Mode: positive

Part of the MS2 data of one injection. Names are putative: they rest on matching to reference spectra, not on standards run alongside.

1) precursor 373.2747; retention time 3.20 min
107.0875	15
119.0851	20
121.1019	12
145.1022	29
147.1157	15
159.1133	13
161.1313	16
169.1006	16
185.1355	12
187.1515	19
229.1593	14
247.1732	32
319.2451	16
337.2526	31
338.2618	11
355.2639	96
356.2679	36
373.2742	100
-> The ion is C24H37O3+.
Assigned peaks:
  m/z 373.2742 precursor
  m/z 355.2639 C24H35O2+ (loss of H2O)
  m/z 338.2618 C24H34O+•
  m/z 337.2526 C24H33O+ (loss of 2 H2O)
  m/z 229.1593 C16H21O+ (loss of C8H16O2)
  m/z 169.1006 C13H13+
  m/z 161.1313 C12H17+
  m/z 147.1157 C11H15+
  m/z 121.1019 C9H13+
  m/z 119.0851 C9H11+

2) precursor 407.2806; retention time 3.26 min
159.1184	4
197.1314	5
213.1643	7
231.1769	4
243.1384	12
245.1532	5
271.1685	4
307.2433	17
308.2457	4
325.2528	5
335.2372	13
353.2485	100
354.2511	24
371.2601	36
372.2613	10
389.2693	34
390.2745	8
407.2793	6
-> Level 3: C24H38O5 | [M+H]+ | 3-alpha-7-beta-12-keto or isomer | C1CC2C3C(O)CC4CC(O)CCC4(C)C3CC(=O)C2(C)C1C(C)CCC(=O)O.
Assigned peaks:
  m/z 407.2793 precursor
  m/z 389.2693 C24H37O4+ (loss of H2O)
  m/z 371.2601 C24H35O3+ (loss of 2 H2O)
  m/z 353.2485 C24H33O2+ (loss of 3 H2O)
  m/z 335.2372 C24H31O+ (loss of H8O4)
  m/z 325.2528 C23H33O+ (loss of CH6O4)
  m/z 307.2433 C23H31+ (loss of CH8O5)
  m/z 245.1532 C16H21O2+ (loss of C8H18O3)
  m/z 213.1643 C16H21+ (loss of C8H18O5)
  m/z 197.1314 C15H17+

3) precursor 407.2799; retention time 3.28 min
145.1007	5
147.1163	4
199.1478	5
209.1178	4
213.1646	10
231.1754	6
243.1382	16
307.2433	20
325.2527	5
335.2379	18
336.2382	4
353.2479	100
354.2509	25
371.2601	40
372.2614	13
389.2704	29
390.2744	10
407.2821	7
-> [M+H]+ of C24H38O5. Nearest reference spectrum 3-alpha-7-beta-12-keto, CC(CCC(=O)O)C1CCC2C3C(O)CC4CC(O)CCC4(C)C3CC(=O)C12C; the fit is partial, so an isomer is as likely. Ambiguous: 7-Ketodeoxycholic acid (CC(CCC(=O)O)C1CCC2C3C(=O)CC4CC(O)CCC4(C)C3CC(O)C12C) fits too.
Assigned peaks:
  m/z 407.2821 precursor
  m/z 389.2704 C24H37O4+ (loss of H2O)
  m/z 371.2601 C24H35O3+ (loss of 2 H2O)
  m/z 353.2479 C24H33O2+ (loss of 3 H2O)
  m/z 335.2379 C24H31O+ (loss of H8O4)
  m/z 325.2527 C23H33O+ (loss of CH6O4)
  m/z 307.2433 C23H31+ (loss of CH8O5)
  m/z 231.1754 C16H23O+ (loss of C8H16O4)
  m/z 213.1646 C16H21+ (loss of C8H18O5)
  m/z 209.1178 C12H17O3+ (loss of C12H22O2)
  m/z 199.1478 C15H19+
  m/z 147.1163 C11H15+
  m/z 145.1007 C11H13+

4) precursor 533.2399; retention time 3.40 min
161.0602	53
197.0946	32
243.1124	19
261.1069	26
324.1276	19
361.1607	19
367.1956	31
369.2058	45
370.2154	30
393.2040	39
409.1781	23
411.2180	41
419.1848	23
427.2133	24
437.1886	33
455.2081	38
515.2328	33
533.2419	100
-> Formula C32H31F3N2O2 ([M+H]+), rings plus double bonds: 17. No structure assigned.
Assigned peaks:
  m/z 533.2419 precursor
  m/z 515.2328 C32H30F3N2O+ (loss of H2O)
  m/z 437.1886 C30H26FO2+ (loss of C2H6F2N2)
  m/z 427.2133 C26H28F3NO+•
  m/z 369.2058 C26H27NO+•
  m/z 367.1956 C23H25F2N2+ (loss of C9H7FO2)
  m/z 243.1124 C14H15N2O2+
  m/z 197.0946 C14H13O+
  m/z 161.0602 C10H9O2+

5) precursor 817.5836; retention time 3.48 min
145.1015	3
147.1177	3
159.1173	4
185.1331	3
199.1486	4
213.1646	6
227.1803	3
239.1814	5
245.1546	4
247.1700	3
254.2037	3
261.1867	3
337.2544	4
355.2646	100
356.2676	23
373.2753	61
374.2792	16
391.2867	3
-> The ion is C48H81O10+.
Assigned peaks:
  m/z 373.2753 C24H37O3+
  m/z 355.2646 C24H35O2+
  m/z 337.2544 C24H33O+
  m/z 245.1546 C16H21O2+
  m/z 213.1646 C16H21+
  m/z 199.1486 C15H19+
Structure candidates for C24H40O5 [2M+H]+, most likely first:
  cholic acid, CC(CCC(=O)O)C1CCC2C3C(O)CC4CC(O)CCC4(C)C3CC(O)C12C, p=30%
  not listed, p=70%

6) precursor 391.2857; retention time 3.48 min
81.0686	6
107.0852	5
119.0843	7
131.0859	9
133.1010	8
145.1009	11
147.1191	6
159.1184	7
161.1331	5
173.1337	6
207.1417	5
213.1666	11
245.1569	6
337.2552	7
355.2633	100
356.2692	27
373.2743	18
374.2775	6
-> The ion is C24H39O4+.
Assigned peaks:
  m/z 373.2743 C24H37O3+ (loss of H2O)
  m/z 355.2633 C24H35O2+ (loss of 2 H2O)
  m/z 161.1331 C12H17+
  m/z 145.1009 C11H13+
  m/z 133.1010 C10H13+
  m/z 131.0859 C10H11+
  m/z 119.0843 C9H11+
  m/z 107.0852 C8H11+

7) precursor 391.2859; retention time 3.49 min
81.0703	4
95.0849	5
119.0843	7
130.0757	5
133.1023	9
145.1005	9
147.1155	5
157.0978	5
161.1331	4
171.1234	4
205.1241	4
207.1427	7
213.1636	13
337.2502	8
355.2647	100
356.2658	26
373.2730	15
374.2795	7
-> The ion is C24H39O4+. Likely class: Steroids and steroid derivatives.
Assigned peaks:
  m/z 373.2730 C24H37O3+ (loss of H2O)
  m/z 355.2647 C24H35O2+ (loss of 2 H2O)
  m/z 337.2502 C24H33O+ (loss of 3 H2O)
  m/z 213.1636 C16H21+ (loss of C8H18O4)
  m/z 161.1331 C12H17+
  m/z 145.1005 C11H13+
  m/z 119.0843 C9H11+
  m/z 95.0849 C7H11+
  m/z 81.0703 C6H9+

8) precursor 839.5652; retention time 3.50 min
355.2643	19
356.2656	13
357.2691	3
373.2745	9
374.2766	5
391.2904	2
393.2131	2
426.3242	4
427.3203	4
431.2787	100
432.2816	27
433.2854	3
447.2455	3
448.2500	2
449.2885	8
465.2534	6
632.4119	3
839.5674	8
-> The ion is C48H80NaO10+.
Assigned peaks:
  m/z 839.5674 precursor
  m/z 373.2745 C24H37O3+
  m/z 355.2643 C24H35O2+

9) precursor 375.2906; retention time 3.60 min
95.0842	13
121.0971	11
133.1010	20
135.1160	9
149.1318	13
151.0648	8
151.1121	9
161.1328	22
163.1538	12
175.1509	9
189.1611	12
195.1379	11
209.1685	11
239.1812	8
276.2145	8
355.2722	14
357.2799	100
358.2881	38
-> The ion is C24H39O3+.
Assigned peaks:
  m/z 358.2881 C24H38O2+•
  m/z 357.2799 C24H37O2+ (loss of H2O)
  m/z 195.1379 C12H19O2+ (loss of C12H20O)
  m/z 161.1328 C12H17+
  m/z 151.1121 C10H15O+
  m/z 149.1318 C11H17+
  m/z 135.1160 C10H15+
  m/z 133.1010 C10H13+

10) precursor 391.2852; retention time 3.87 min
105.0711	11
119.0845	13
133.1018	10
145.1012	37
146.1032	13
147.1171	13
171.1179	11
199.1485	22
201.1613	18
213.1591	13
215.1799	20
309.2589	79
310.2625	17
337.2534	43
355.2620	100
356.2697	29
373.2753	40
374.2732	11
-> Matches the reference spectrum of 12-Ketolithocholic acid. Formula C24H38O4, ion [M+H]+, structure C(=O)(O)CCC(C)C1CCC2C3CCC4CC(O)CCC4(C)C3CC(=O)C12C.
Assigned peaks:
  m/z 373.2753 C24H37O3+ (loss of H2O)
  m/z 356.2697 C24H36O2+•
  m/z 355.2620 C24H35O2+ (loss of 2 H2O)
  m/z 337.2534 C24H33O+ (loss of 3 H2O)
  m/z 309.2589 C23H33+ (loss of CH6O4)
  m/z 215.1799 C16H23+ (loss of C8H16O4)
  m/z 199.1485 C15H19+ (loss of C9H20O4)
  m/z 147.1171 C11H15+
  m/z 145.1012 C11H13+
  m/z 133.1018 C10H13+
  m/z 119.0845 C9H11+

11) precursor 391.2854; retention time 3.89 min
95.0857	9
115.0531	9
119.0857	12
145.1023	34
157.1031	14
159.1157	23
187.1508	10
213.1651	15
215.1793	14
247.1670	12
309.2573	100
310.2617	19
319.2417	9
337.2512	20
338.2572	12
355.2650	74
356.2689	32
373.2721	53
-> Formula C24H38O4, ion [M+H]+. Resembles 12-Ketolithocholic acid (CC(CCC(=O)O)C1CCC2C3CCC4CC(O)CCC4(C)C3CC(=O)C12C) but not peak for peak; possibly an isomer.
Assigned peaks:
  m/z 373.2721 C24H37O3+ (loss of H2O)
  m/z 355.2650 C24H35O2+ (loss of 2 H2O)
  m/z 337.2512 C24H33O+ (loss of 3 H2O)
  m/z 319.2417 C24H31+ (loss of H8O4)
  m/z 309.2573 C23H33+ (loss of CH6O4)
  m/z 215.1793 C16H23+ (loss of C8H16O4)
  m/z 159.1157 C12H15+
  m/z 119.0857 C9H11+
  m/z 95.0857 C7H11+

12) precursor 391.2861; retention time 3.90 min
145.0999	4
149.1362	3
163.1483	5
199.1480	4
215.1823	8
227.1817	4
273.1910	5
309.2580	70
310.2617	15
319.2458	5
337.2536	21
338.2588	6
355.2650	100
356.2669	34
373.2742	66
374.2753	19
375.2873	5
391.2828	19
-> Level 2: 12-Ketolithocholic acid | C24H38O4 | [M+H]+ | CC12C(=O)CC3C(CCC4CC(O)CCC43C)C1CCC2C(C)CCC(=O)O.
Assigned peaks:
  m/z 391.2828 precursor
  m/z 373.2742 C24H37O3+ (loss of H2O)
  m/z 355.2650 C24H35O2+ (loss of 2 H2O)
  m/z 337.2536 C24H33O+ (loss of 3 H2O)
  m/z 309.2580 C23H33+ (loss of CH6O4)
  m/z 199.1480 C15H19+ (loss of C9H20O4)
  m/z 163.1483 C12H19+
  m/z 145.0999 C11H13+
